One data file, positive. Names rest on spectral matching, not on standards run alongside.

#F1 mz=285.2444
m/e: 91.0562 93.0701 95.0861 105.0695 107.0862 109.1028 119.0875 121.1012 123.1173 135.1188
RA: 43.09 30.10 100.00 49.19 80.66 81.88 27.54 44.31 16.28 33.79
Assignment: Ion formula C17H33O3+; adduct and structure open. Confidence 0.99. Eluted at 484 s.
Peak assignments: 93.0701 = C7H9+; 95.0861 = C7H11+; 105.0695 = C8H9+; 107.0862 = C8H11+; 109.1028 = C8H13+; 121.1012 = C9H13+; 123.1173 = C9H15+

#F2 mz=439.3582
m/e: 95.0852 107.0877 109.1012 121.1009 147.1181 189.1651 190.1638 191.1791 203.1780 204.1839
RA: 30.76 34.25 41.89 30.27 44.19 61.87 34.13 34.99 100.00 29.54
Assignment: Ion formula C30H47O2+; adduct and structure open. Confidence 1.00. Eluted at 679 s.
Peak assignments: 95.0852 = C7H11+; 109.1012 = C8H13+; 121.1009 = C9H13+; 147.1181 = C11H15+; 189.1651 = C14H21+; 191.1791 = C14H23+; 203.1780 = C15H23+

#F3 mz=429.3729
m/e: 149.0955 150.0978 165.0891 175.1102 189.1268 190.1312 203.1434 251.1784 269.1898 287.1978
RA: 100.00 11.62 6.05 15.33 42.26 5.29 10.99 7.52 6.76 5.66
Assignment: Ion formula C29H49O2+; adduct and structure open. Likely class: Prenol lipids. Confidence 1.00. Eluted at 553 s.
Peak assignments: 149.0955 = C10H13O+; 175.1102 = C12H15O+; 189.1268 = C13H17O+; 203.1434 = C14H19O+; 287.1978 = C19H27O2+
Chance of each structure for C29H48O2 [M+H]+: 9% CC(C)=CCCC(C)CCCC(C)CCCC1(C)CCc2c(C)c(O)c(C)c(C)c2O1; 6% Cc1cc(C)c2c(c1C)OC(C)(CCCC(C)CCCC(C)CCCC1(C)CO1)CC2 (in silico); 4% Cc1cc(C)c2c(c1C)OC(C)(CCCC(C)CCCC(C)CCCC(C)C=O)CC2 (in silico); 81% none of these

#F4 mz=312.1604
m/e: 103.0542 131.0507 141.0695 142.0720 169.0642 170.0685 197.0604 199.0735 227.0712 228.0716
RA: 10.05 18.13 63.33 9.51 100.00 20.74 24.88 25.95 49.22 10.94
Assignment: Ion formula C19H22NO3+; adduct and structure open. Confidence 1.00. Eluted at 513 s.
Peak assignments: 103.0542 = C8H7+; 131.0507 = C9H7O+; 141.0695 = C11H9+; 169.0642 = C12H9O+; 197.0604 = C13H9O2+; 199.0735 = C13H11O2+; 227.0712 = C14H11O3+ (loss of C5H11N)

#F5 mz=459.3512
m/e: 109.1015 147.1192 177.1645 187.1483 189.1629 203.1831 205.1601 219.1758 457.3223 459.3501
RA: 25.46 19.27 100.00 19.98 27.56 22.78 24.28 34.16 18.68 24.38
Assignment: C29H47O4+; most likely C29H46O4 as [M+H]+. No structure assigned. Confidence 0.95. Eluted at 516 s.
Peak assignments: 109.1015 = C8H13+; 177.1645 = C13H21+; 187.1483 = C14H19+; 189.1629 = C14H21+; 205.1601 = C14H21O+; 219.1758 = C15H23O+; 459.3501 = C29H47O4+ precursor

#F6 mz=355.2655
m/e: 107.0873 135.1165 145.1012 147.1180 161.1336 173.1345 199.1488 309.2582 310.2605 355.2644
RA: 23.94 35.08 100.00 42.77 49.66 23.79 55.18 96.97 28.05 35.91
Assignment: Ion formula C24H35O2+; adduct and structure open. Possibly formed in the source. Confidence 1.00. Eluted at 474 s.
Peak assignments: 107.0873 = C8H11+; 135.1165 = C10H15+; 145.1012 = C11H13+; 147.1180 = C11H15+; 161.1336 = C12H17+; 199.1488 = C15H19+; 309.2582 = C23H33+ (loss of CH2O2); 355.2644 = C24H35O2+ precursor

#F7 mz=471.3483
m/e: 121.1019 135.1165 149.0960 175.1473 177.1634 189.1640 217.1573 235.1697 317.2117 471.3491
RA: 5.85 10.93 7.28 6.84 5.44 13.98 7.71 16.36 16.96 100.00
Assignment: Ion formula C30H47O4+; adduct and structure open. Confidence 1.00. Eluted at 592 s.
Peak assignments: 121.1019 = C9H13+; 135.1165 = C10H15+; 149.0960 = C10H13O+; 175.1473 = C13H19+; 177.1634 = C13H21+; 189.1640 = C14H21+; 217.1573 = C15H21O+; 235.1697 = C15H23O2+; 317.2117 = C20H29O3+; 471.3491 = C30H47O4+ precursor

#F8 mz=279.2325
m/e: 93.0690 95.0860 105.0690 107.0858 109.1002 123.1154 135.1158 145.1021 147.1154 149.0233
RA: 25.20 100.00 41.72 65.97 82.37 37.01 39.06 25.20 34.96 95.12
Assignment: Ion formula C18H31O2+; adduct and structure open. Confidence 0.97. Eluted at 675 s.
Peak assignments: 93.0690 = C7H9+; 95.0860 = C7H11+; 105.0690 = C8H9+; 107.0858 = C8H11+; 109.1002 = C8H13+; 123.1154 = C9H15+; 135.1158 = C10H15+; 145.1021 = C11H13+; 147.1154 = C11H15+

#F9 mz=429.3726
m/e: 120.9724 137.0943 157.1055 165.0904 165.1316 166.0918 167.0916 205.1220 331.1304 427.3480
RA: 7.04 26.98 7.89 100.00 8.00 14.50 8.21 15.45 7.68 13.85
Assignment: Ion formula C29H49O2+; adduct and structure open. Confidence 0.91. Eluted at 789 s.
Peak assignments: 165.0904 = C10H13O2+; 205.1220 = C13H17O2+

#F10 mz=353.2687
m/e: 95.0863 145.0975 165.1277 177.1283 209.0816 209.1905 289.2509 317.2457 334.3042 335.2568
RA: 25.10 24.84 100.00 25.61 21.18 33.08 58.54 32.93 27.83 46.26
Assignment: Ion formula C21H37O4+; adduct and structure open. Confidence 0.96. Eluted at 606 s.
Peak assignments: 95.0863 = C7H11+; 165.1277 = C11H17O+; 177.1283 = C12H17O+; 209.1905 = C14H25O+; 289.2509 = C20H33O+ (loss of CH2O2 + H2O); 317.2457 = C21H33O2+ (loss of 2 H2O); 335.2568 = C21H35O3+ (loss of H2O)

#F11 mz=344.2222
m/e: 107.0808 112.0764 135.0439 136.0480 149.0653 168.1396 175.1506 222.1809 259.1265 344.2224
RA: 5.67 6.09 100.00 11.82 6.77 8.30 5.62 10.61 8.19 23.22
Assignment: Ion formula C21H30NO3+; adduct and structure open. Confidence 0.96. Eluted at 593 s.
Peak assignments: 112.0764 = C6H10NO+; 135.0439 = C8H7O2+; 168.1396 = C10H18NO+; 344.2224 = C21H30NO3+ precursor

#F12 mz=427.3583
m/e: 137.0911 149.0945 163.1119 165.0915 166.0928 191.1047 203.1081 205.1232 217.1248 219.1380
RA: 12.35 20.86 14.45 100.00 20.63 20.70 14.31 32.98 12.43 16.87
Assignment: Ion formula C29H47O2+; adduct and structure open. Confidence 0.94. Eluted at 731 s.
Peak assignments: 149.0945 = C10H13O+; 163.1119 = C11H15O+; 165.0915 = C10H13O2+; 191.1047 = C12H15O2+; 203.1081 = C13H15O2+; 205.1232 = C13H17O2+; 217.1248 = C14H17O2+; 219.1380 = C14H19O2+
Chance of each structure for C29H46O2 [M+H]+: 9% CC(C)=CCCC(C)=CCCC(C)CCCC1(C)CCc2c(C)c(O)c(C)c(C)c2O1; 4% CC(C)=CCCC(C)CCCC(C)=CCCC1(C)CCc2c(C)c(O)c(C)c(C)c2O1 (in silico); 87% none of these

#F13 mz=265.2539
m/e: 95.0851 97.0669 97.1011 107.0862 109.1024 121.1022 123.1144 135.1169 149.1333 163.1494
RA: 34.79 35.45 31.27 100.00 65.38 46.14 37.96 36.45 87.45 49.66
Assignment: Ion formula probably C18H33O+. Confidence 0.80. Eluted at 625 s.
Peak assignments: 95.0851 = C7H11+; 97.1011 = C7H13+; 107.0862 = C8H11+; 109.1024 = C8H13+; 121.1022 = C9H13+; 135.1169 = C10H15+; 149.1333 = C11H17+; 163.1494 = C12H19+

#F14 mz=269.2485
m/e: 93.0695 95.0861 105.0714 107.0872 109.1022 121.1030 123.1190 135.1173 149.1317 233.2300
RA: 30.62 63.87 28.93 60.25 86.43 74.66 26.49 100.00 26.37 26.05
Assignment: Ion formula C17H33O2+; adduct and structure open. Confidence 1.00. Eluted at 546 s.
Peak assignments: 93.0695 = C7H9+; 95.0861 = C7H11+; 105.0714 = C8H9+; 107.0872 = C8H11+; 109.1022 = C8H13+; 135.1173 = C10H15+

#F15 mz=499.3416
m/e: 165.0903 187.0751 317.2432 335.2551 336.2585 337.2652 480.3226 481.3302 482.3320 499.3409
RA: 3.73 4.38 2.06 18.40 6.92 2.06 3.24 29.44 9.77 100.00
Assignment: C29H48NaO5+; most likely C29H48O5 as [M+Na]+. No structure assigned. Likely class: Prenol lipids. Confidence 0.96. Eluted at 621 s.
Peak assignments: 317.2432 = C19H34NaO2+; 481.3302 = C29H46NaO4+ (loss of H2O); 499.3409 = C29H48NaO5+ precursor
Chance of each structure for C29H48O5 [M+Na]+: 20% CC1=C(C)C(=O)C(CCC(C)(O)CCCC(C)CCCC(C)CCCC(C)C(=O)O)=C(C)C1=O; 14% Cc1c(C)c2c(c(C)c1O)CCC(C)(CCCC(C)CCCC(C)(O)CCCC(C)C(=O)O)O2 (in silico); 66% none of these

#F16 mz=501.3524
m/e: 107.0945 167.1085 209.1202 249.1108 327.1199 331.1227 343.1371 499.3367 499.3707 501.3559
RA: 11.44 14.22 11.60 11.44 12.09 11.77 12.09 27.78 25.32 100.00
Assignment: Unassigned. Eluted at 651 s.

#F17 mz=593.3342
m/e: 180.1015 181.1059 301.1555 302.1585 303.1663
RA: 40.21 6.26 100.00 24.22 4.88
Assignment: Ion formula C33H45N4O6+; adduct and structure open. Likely class: Tetrapyrroles and derivatives. Confidence 1.00. Eluted at 587 s.
Peak assignments: 180.1015 = C10H14NO2+; 303.1663 = C12H23N4O5+

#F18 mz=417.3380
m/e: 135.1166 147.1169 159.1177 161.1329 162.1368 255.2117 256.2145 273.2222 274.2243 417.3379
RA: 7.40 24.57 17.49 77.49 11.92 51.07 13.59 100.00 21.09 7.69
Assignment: [M+H]+ of C27H44O3. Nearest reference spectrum Tigogenin, CC1CCC2(OC1)OC1CC3C4CCC5CC(O)CCC5(C)C4CCC3(C)C1C2C; the fit is partial, so an isomer is as likely. Eluted at 733 s.
Peak assignments: 135.1166 = C10H15+; 147.1169 = C11H15+; 159.1177 = C12H15+; 161.1329 = C12H17+; 255.2117 = C19H27+; 273.2222 = C19H29O+; 417.3379 = C27H45O3+ precursor

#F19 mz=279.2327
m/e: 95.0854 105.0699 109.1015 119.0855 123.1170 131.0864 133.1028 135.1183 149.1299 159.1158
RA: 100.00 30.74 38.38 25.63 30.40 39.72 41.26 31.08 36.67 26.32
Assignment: Ion formula C18H31O2+; adduct and structure open. Confidence 0.99. Eluted at 562 s.
Peak assignments: 95.0854 = C7H11+; 105.0699 = C8H9+; 109.1015 = C8H13+; 119.0855 = C9H11+; 123.1170 = C9H15+; 131.0864 = C10H11+; 133.1028 = C10H13+; 135.1183 = C10H15+

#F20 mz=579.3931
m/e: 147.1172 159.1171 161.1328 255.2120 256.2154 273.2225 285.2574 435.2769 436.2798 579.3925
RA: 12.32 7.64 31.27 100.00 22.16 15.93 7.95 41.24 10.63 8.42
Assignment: [M+H]+ of C33H54O8. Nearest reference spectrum Timosaponin a1, CC1CCC2(OC1)OC1CC3C4CCC5CC(OC6OC(CO)C(O)C(O)C6O)CCC5(C)C4CCC3(C)C1C2C; the fit is partial, so an isomer is as likely. Belongs to Lipids and lipid-like molecules > Steroids and steroid derivatives. Eluted at 485 s.
Peak assignments: 147.1172 = C11H15+; 159.1171 = C12H15+; 161.1328 = C12H17+; 255.2120 = C19H27+; 273.2225 = C19H29O+; 285.2574 = C21H33+; 435.2769 = C25H39O6+; 579.3925 = C33H55O8+ precursor

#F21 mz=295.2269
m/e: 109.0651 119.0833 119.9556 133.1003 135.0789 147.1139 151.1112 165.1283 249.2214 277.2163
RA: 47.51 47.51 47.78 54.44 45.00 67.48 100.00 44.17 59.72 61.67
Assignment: Ion formula C18H31O3+; adduct and structure open. Confidence 0.94. Eluted at 587 s.
Peak assignments: 109.0651 = C7H9O+; 133.1003 = C10H13+; 135.0789 = C9H11O+; 151.1112 = C10H15O+; 165.1283 = C11H17O+; 249.2214 = C17H29O+ (loss of CH2O2); 277.2163 = C18H29O2+ (loss of H2O)

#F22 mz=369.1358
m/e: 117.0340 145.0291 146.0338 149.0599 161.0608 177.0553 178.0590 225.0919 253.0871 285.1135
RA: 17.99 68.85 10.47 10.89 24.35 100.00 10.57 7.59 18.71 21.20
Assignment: [M+H]+ of curcumin (C21H20O6); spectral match. COc1cc(C=CC(=O)CC(=O)C=Cc2ccc(O)c(OC)c2)ccc1O The spectrum does not separate it from COc1cc(C=CC(=O)C=C(O)C=Cc2ccc(O)c(OC)c2)ccc1O. Eluted at 479 s.
Peak assignments: 117.0340 = C8H5O+; 145.0291 = C9H5O2+; 149.0599 = C9H9O2+; 161.0608 = C10H9O2+; 177.0553 = C10H9O3+; 225.0919 = C15H13O2+; 253.0871 = C16H13O3+; 285.1135 = C17H17O4+ (loss of C4H4O2)

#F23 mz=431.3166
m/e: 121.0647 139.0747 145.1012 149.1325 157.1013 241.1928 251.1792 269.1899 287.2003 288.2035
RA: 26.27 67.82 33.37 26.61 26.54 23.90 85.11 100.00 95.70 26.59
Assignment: Formula C27H42O4, ion [M+H]+. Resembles Ruscogenin (CC1CCC2(OC1)OC1CC3C4CC=C5CC(O)CC(O)C5(C)C4CCC3(C)C1C2C) but not peak for peak; possibly an isomer. Compound class: Prenol lipids. Eluted at 585 s.
Peak assignments: 121.0647 = C8H9O+; 139.0747 = C8H11O2+; 145.1012 = C11H13+; 149.1325 = C11H17+; 157.1013 = C12H13+; 241.1928 = C18H25+; 269.1899 = C19H25O+; 287.2003 = C19H27O2+

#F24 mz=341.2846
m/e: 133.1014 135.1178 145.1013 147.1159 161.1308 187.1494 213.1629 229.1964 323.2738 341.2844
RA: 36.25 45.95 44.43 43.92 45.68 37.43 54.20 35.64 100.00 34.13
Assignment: Ion formula C24H37O+; adduct and structure open. Likely class: Steroids and steroid derivatives. Possibly formed in the source. Confidence 1.00. Eluted at 601 s.
Peak assignments: 133.1014 = C10H13+; 135.1178 = C10H15+; 145.1013 = C11H13+; 147.1159 = C11H15+; 161.1308 = C12H17+; 187.1494 = C14H19+; 213.1629 = C16H21+; 229.1964 = C17H25+; 323.2738 = C24H35+ (loss of H2O); 341.2844 = C24H37O+ precursor

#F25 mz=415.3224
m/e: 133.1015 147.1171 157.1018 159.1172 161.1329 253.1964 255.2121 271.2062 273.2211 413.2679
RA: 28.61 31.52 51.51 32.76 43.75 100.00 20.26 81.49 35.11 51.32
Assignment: C27H42O3, [M+H]+: diosgenin or an isomer (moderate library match). CC1CCC2(OC1)OC1CC3C4CC=C5CC(O)CCC5(C)C4CCC3(C)C1C2C. Eluted at 476 s.
Peak assignments: 133.1015 = C10H13+; 147.1171 = C11H15+; 157.1018 = C12H13+; 159.1172 = C12H15+; 161.1329 = C12H17+; 253.1964 = C19H25+; 271.2062 = C19H27O+

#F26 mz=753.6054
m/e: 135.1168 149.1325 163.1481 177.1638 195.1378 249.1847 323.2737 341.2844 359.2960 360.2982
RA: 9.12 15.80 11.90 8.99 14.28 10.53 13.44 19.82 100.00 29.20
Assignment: Ion formula C48H81O6+; adduct and structure open. Likely class: Steroids and steroid derivatives. Confidence 1.00. Eluted at 601 s.
Peak assignments: 135.1168 = C10H15+; 149.1325 = C11H17+; 163.1481 = C12H19+; 177.1638 = C13H21+; 195.1378 = C12H19O2+; 249.1847 = C16H25O2+; 323.2737 = C24H35+; 341.2844 = C24H37O+; 359.2960 = C24H39O2+

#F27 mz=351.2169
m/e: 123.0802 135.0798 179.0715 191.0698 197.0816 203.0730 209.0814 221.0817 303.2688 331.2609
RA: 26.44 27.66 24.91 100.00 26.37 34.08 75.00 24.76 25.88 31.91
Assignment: Ion formula C20H31O5+; adduct and structure open. Confidence 0.94. Eluted at 527 s.
Peak assignments: 123.0802 = C8H11O+; 135.0798 = C9H11O+; 179.0715 = C10H11O3+; 191.0698 = C11H11O3+; 197.0816 = C10H13O4+; 209.0814 = C11H13O4+; 221.0817 = C12H13O4+

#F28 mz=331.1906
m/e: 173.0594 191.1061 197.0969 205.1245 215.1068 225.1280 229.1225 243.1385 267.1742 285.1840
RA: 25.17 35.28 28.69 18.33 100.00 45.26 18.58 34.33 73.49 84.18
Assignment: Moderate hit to carnosol, CC(C)c1cc2c(c(O)c1O)C13CCCC(C)(C)C1CC2OC3=O; C20H26O4 as [M+H]+. The formula is firmer than the structure. Eluted at 519 s.
Peak assignments: 173.0594 = C11H9O2+; 191.1061 = C12H15O2+; 197.0969 = C14H13O+; 205.1245 = C13H17O2+; 215.1068 = C14H15O2+; 225.1280 = C16H17O+; 229.1225 = C15H17O2+; 243.1385 = C16H19O2+ (loss of C4H8O2); 267.1742 = C19H23O+ (loss of CH2O2 + H2O); 285.1840 = C19H25O2+ (loss of CH2O2)

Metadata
Organisms in the study include: Homo sapiens, Rattus norvegicus
MS platform: maXis
Preparation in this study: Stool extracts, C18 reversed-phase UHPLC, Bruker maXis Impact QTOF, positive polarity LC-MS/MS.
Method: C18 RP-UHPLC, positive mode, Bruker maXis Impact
Material: stool
Dataset: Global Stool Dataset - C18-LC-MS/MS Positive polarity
